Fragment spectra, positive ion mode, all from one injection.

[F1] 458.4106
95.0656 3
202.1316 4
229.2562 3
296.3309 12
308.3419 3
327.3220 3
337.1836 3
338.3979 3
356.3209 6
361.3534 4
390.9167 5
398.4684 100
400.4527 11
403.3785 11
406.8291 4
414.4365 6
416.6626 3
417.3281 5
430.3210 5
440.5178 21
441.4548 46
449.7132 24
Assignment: Not annotated. Eluted at 1881 s.

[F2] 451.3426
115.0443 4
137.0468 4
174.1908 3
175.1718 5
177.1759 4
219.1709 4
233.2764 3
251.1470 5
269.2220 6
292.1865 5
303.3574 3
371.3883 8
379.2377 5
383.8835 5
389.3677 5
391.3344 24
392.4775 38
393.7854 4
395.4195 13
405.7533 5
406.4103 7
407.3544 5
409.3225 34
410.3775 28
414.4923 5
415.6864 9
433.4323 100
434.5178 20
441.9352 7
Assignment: No confident match or formula. Eluted at 1934 s.

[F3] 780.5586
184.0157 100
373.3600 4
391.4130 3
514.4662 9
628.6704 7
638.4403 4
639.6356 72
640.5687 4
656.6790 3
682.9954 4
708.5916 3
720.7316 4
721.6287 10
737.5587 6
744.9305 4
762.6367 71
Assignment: No confident match or formula. Eluted at 1961 s.

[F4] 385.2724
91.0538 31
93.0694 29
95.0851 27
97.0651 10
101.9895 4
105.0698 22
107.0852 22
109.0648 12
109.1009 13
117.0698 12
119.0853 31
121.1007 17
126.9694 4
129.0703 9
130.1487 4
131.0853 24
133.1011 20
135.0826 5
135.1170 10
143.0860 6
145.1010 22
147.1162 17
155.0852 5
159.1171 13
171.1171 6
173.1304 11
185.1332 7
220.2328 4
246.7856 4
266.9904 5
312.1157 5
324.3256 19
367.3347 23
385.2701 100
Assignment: Unassigned. Eluted at 2103 s.

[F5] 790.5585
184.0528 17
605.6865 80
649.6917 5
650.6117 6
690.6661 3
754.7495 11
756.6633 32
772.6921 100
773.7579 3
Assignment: No annotation. Eluted at 2190 s.

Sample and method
Species: Papio anubis
Instrument: LTQ Orbitrap Velos (Thermo Scientific)
Material: fetal cardiac tissue
Project: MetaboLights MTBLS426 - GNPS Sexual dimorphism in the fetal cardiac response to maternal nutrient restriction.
Tags: Papio anubis
Repository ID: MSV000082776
